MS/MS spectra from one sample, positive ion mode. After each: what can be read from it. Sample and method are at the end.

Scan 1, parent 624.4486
165.0907,34 "C10H13O2+"|431.3899,100 "C29H51O2+"|607.4186,17 "C35H59O8+"|624.4492,65 "C35H62NO8+ (precursor)"
What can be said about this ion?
C35H62NO8+; most likely C35H58O8 as [M+NH4]+. No structure assigned. RT 3.2 min.
Candidates for C35H58O8 [M+NH4]+, with the chance of each: Cc1c(C)c2c(c(C)c1OC1OC(C(=O)O)C(O)C(O)C1O)CCC(C)(CCCC(C)CCCC(C)CCCC(C)C)O2 (in silico), p=0.23; something else, p=0.77

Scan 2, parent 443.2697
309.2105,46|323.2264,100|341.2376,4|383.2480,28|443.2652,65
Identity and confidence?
Not annotated. RT 3.2 min.

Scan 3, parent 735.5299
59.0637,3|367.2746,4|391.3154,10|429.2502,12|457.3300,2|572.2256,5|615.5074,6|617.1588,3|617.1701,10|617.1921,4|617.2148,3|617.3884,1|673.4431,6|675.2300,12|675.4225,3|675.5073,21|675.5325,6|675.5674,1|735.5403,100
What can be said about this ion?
Unknown. RT 3.3 min.

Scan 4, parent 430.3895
156.1394,1|174.1493,5 "C9H20NO2+"|297.2802,20 "C19H37O2+"|395.3540,1 "C25H47O3+"|430.3906,100 "C25H52NO4+ (precursor)"
What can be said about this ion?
C25H52NO4+; most likely C25H51NO4 as [M+H]+. No structure assigned. Likely class: Fatty Acyls. RT 4.0 min.
Candidates for C25H51NO4 [M+H]+, with the chance of each: CCCCCCCCCCCCCCCC(=O)OC(C)CN(CC(C)O)CC(C)O (in silico), p=0.17; something else, p=0.83

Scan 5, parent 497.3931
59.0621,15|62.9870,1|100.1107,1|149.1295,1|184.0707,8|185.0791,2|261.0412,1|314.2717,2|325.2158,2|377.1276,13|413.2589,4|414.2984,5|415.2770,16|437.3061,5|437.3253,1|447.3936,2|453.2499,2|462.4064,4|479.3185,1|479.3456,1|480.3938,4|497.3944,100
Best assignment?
Unknown. RT 4.0 min.

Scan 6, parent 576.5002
279.2327,70 "C18H31O2+"|447.3518,4|523.4540,5|541.4630,14 "C36H61O3+"|559.4743,100 "C36H63O4+"|576.5004,96 "C36H66NO4+ (precursor)"
Annotation?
C36H66NO4+; most likely C36H62O4 as [M+NH4]+. No structure assigned. RT 4.0 min.

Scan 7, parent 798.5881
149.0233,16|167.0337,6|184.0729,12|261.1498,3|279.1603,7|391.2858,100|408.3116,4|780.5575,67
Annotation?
Unassigned. RT 4.1 min.

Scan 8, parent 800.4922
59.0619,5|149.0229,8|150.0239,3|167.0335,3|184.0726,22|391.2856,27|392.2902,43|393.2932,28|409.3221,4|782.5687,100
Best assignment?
No confident match or formula. RT 4.1 min.

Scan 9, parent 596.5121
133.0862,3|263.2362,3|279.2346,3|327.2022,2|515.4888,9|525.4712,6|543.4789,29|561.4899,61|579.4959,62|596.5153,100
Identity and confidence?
Not annotated. RT 4.4 min.

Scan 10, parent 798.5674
149.0229,7 "C8H5O3+"|184.0726,18 "C5H15NO4P+"|279.1576,4 "C16H23O4+"|391.2836,48 "C24H39O4+"|780.5558,93 "C44H79NO8P+"|798.5632,100 "C44H81NO9P+ (precursor)"
Best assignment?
C44H81NO9P+; most likely C44H80NO9P as [M+H]+. No structure assigned. RT 4.4 min.

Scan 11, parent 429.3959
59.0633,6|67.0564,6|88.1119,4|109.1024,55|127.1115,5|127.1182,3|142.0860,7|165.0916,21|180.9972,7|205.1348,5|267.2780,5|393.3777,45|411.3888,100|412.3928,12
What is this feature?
Unassigned. RT 4.6 min.

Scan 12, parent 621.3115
215.1435,3 "C15H19O+"|223.0525,9 "C11H12O3P+"|271.2071,7 "C19H27O+"|279.1157,10|297.1264,2|335.1783,11|397.0634,4|433.1546,4 "C19H31O7P2+"|453.1251,16 "C21H27O7P2+"|509.1879,47 "C25H35O7P2+"|565.2507,33 "C29H43O7P2+"|621.3129,100 "C33H51O7P2+ (precursor)"
What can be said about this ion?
C33H51O7P2+; most likely C33H50O7P2 as [M+H]+. No structure assigned. Likely class: Benzene and substituted derivatives. RT 4.6 min.
Candidates for C33H50O7P2 [M+H]+, with the chance of each: CC(C)(C)c1ccc(OP2OCC3(CO2)COP(=O)(Oc2ccc(C(C)(C)C)cc2C(C)(C)C)OC3)c(C(C)(C)C)c1, p=0.30; CC(C)(C)c1ccc(OP2(=O)OCC3(CO2)COP(=O)(c2ccc(C(C)(C)C)cc2C(C)(C)C)OC3)c(C(C)(C)C)c1 (in silico), p=0.04; something else, p=0.66

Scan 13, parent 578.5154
279.2308,4|525.4640,10 "C36H61O2+"|543.4786,21 "C36H63O3+"|561.4891,100 "C36H65O4+"|578.5159,44 "C36H68NO4+ (precursor)"
What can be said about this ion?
C36H68NO4+; most likely C36H64O4 as [M+NH4]+. No structure assigned. RT 4.6 min.
Candidates for C36H64O4 [M+NH4]+, with the chance of each: CCCCCCC1C=CC(CCCCCCCC(=O)O)C(C=CCCCCCCCC(=O)O)C1CCCCCC, p=0.30; CCCCCC=CCC1C(CCCCCC)C=CC(CCCCCCCC(=O)O)C1CCCCCCCC(=O)O, p=0.13; CCCCCC1C=CC(CCCCCCCCC(=O)O)C(C=CCCCCCCCCC(=O)O)C1CCCCC, p=0.09; something else, p=0.48

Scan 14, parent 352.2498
74.0972,100 "C4H12N+"|149.0223,6 "C8H5O3+"|279.0983,12|335.1985,5|335.3432,5|352.2504,79 "C20H34NO4+ (precursor)"
Identity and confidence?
Composition C20H34NO4+; not identified further. RT 5.0 min.

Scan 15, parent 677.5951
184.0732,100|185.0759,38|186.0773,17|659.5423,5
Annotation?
Unknown. RT 5.1 min.

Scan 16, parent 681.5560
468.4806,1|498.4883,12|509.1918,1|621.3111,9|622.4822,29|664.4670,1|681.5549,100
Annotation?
Unknown. RT 5.1 min.

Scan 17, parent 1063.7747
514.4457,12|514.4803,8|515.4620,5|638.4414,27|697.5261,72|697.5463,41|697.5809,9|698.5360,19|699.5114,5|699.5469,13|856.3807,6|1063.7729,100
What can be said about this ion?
No confident match or formula. RT 5.1 min.

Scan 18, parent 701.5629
86.0973,2|124.9996,5 "C2H6O4P+"|184.0726,76 "C5H15NO4P+"|683.5527,13|699.3263,7|701.5613,100 "C39H78N2O6P+ (precursor)"
What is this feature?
SM 34:2;O2, C39H77N2O6P, [M+H]+; sphingomyelin by its class-specific fragments. RT 5.2 min.

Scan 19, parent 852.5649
184.0721,8 "C5H15NO4P+"|575.5045,100 "C37H67O4+"|834.5973,30|835.5407,17
Identity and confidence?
C43H83NO13P+; most likely C43H79O13P as [M+NH4]+. No structure assigned. Likely class: Glycerophospholipids. RT 5.3 min.

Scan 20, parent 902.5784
339.2904,5 "C21H39O3+"|625.5228,100|885.5544,20|902.5750,35 "C47H85NO13P+ (precursor)"
Identity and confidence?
Composition C47H85NO13P+; not identified further. RT 5.4 min.

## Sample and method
Sample: run type: pooled QC; method: reversed-phase LC-MS positive mode QTOF
Project: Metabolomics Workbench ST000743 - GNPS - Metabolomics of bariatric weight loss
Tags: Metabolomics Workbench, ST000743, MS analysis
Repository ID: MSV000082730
